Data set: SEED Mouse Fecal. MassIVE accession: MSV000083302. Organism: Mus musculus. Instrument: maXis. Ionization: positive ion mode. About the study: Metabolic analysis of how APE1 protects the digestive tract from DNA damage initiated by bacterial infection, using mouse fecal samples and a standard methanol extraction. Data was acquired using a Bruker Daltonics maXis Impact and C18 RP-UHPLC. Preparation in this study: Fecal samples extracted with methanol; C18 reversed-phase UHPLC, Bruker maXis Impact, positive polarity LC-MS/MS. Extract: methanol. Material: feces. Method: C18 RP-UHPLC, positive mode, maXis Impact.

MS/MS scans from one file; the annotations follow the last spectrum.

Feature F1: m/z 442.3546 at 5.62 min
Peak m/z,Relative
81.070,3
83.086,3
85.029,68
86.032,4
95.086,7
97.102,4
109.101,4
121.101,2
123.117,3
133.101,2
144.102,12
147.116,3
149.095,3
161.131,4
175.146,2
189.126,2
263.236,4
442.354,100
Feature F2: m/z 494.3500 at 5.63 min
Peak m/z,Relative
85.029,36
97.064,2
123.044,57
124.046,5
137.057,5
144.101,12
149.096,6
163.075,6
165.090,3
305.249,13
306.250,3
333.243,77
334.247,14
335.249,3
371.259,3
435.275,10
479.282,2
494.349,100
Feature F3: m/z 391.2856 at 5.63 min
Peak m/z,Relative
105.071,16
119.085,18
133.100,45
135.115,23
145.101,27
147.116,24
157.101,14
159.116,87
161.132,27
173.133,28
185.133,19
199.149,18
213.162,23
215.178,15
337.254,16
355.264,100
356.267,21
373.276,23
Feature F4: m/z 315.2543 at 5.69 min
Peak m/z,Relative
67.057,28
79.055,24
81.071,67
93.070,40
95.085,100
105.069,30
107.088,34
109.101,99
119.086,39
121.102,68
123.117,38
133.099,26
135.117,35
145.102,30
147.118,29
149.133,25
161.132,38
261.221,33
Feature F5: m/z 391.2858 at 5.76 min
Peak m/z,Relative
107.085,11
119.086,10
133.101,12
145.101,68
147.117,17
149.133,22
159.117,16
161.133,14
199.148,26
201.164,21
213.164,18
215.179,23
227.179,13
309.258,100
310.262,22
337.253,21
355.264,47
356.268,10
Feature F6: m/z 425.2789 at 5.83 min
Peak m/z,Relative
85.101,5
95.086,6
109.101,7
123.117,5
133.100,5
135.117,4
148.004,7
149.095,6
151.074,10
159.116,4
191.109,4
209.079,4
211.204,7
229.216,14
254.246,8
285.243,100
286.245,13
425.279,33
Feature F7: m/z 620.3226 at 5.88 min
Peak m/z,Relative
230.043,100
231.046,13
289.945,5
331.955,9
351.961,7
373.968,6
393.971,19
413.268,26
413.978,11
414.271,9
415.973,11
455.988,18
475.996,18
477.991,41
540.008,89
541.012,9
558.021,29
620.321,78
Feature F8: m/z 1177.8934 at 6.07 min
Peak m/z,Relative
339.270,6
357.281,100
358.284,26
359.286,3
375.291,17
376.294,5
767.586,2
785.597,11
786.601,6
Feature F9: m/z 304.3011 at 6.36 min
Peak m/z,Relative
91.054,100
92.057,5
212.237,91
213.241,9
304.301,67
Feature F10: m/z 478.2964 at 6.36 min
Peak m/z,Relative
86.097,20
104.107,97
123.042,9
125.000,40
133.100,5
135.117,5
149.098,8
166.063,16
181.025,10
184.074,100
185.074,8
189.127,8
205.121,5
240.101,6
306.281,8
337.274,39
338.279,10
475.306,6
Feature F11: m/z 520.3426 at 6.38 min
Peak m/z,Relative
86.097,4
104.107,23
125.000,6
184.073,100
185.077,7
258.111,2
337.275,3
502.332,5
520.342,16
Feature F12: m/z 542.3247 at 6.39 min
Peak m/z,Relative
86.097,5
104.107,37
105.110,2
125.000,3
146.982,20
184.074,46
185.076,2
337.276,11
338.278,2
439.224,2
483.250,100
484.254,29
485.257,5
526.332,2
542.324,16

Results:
F1 (442.3546): Fragments are those of a acylcarnitine. Mass fits CAR 18:1;O, C25H47NO5, as [M+H]+. Only the carbons, unsaturation and extra oxygens of the chain are known.
Peak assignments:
442.354 C25H48NO5+ (precursor)
263.236 C18H31O+
161.131 C12H17+
149.095 C10H13O+
147.116 C11H15+
144.102 C7H14NO2+
123.117 C9H15+
109.101 C8H13+
97.102 C7H13+
95.086 C7H11+
85.029 C4H5O2+
83.086 C6H11+
81.070 C6H9+
F2 (494.3500): Fragments are those of a acylcarnitine. Mass fits CAR 21:4;O2, C28H47NO6, as [M+H]+. The places of the oxygens and of any double bond are not determined.
Peak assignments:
494.349 C28H48NO6+ (precursor)
435.275 C25H39O6+ loss of C3H9N
333.243 C21H33O3+
305.249 C20H33O2+
163.075 C10H11O2+
149.096 C10H13O+
144.101 C7H14NO2+
123.044 C7H7O2+
85.029 C4H5O2+
F3 (391.2856): C24H39O4+; most likely C24H38O4 as [M+H]+. No structure assigned. Confidence 0.78.
Structure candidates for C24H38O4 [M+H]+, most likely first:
CC(CCC(=O)O)C1CCC2C3CC(=O)C4CC(O)CCC4(C)C3CCC12C (9%)
3beta,7beta-Dihydroxychol-5-en-24-oic Acid, CC(CCC(=O)O)C1CCC2C3C(O)C=C4CC(O)CCC4(C)C3CCC12C (5%)
something else (86%)
Peak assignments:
373.276 C24H37O3+ loss of H2O
355.264 C24H35O2+ loss of 2 H2O
337.254 C24H33O+ loss of 3 H2O
215.178 C16H23+
213.162 C16H21+
199.149 C15H19+
185.133 C14H17+
173.133 C13H17+
161.132 C12H17+
159.116 C12H15+
157.101 C12H13+
147.116 C11H15+
145.101 C11H13+
135.115 C10H15+
133.100 C10H13+
119.085 C9H11+
105.071 C8H9+
F4 (315.2543): C18H35O4+; most likely C18H34O4 as [M+H]+. No structure assigned. Confidence 0.89.
Structure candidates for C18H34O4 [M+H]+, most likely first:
18-hydroxy-(9,10)-epoxy-octadecanoate, O=C(O)CCCCCCCC1OC1CCCCCCCCO (11%)
something else (89%)
Peak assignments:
261.221 C18H29O+ loss of 3 H2O
161.132 C12H17+
149.133 C11H17+
145.102 C11H13+
135.117 C10H15+
123.117 C9H15+
121.102 C9H13+
119.086 C9H11+
109.101 C8H13+
105.069 C8H9+
95.085 C7H11+
93.070 C7H9+
81.071 C6H9+
79.055 C6H7+
F5 (391.2858): Putatively 12-Ketolithocholic acid (C24H38O4, [M+H]+): C(=O)(O)CCC(C)C1CCC2C3CCC4CC(O)CCC4(C)C3CC(=O)C12C Regioisomers cannot be ruled out by MS2.
Peak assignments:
355.264 C24H35O2+ loss of 2 H2O
337.253 C24H33O+ loss of 3 H2O
309.258 C23H33+ loss of CH6O4
227.179 C17H23+
215.179 C16H23+
213.164 C16H21+
201.164 C15H21+
199.148 C15H19+
161.133 C12H17+
159.117 C12H15+
149.133 C11H17+
147.117 C11H15+
145.101 C11H13+
133.101 C10H13+
119.086 C9H11+
107.085 C8H11+
F6 (425.2789): Unassigned.
F7 (620.3226): No confident match or formula.
F8 (1177.8934): Not annotated.
F9 (304.3011): [M]+ of C21H38N: Benzododecinium, CCCCCCCCCCCC[N+](C)(C)Cc1ccccc1, or an isomer much like it.
Structure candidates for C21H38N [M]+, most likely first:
Benzododecinium, CCCCCCCCCCCC[N+](C)(C)Cc1ccccc1 (97%)
something else (3%)
Peak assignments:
304.301 C21H38N+ (precursor)
212.237 C14H30N+ loss of C7H8
91.054 C7H7+
F10 (478.2964): Composition C23H45NO7P+; not identified further.
Peak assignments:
337.274 C21H37O3+
306.281 C20H36NO+
205.121 C13H17O2+
189.127 C13H17O+
184.074 C5H15NO4P+
181.025 C5H10O5P+
166.063 C5H13NO3P+
135.117 C10H15+
133.100 C10H13+
125.000 C2H6O4P+
104.107 C5H14NO+
86.097 C5H12N+
F11 (520.3426): Level 3: LPC 18:2 | C26H50NO7P | [M+H]+.
Peak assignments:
520.342 C26H51NO7P+ (precursor)
502.332 C26H49NO6P+ loss of H2O
184.073 C5H15NO4P+
125.000 C2H6O4P+
104.107 C5H14NO+
86.097 C5H12N+
F12 (542.3247): C26H50NNaO7P+; most likely C26H50NO7P as [M+Na]+. No structure assigned.
Peak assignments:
542.324 C26H50NNaO7P+ (precursor)
483.250 C23H41NaO7P+ loss of C3H9N
146.982 C2H5NaO4P+
104.107 C5H14NO+
86.097 C5H12N+
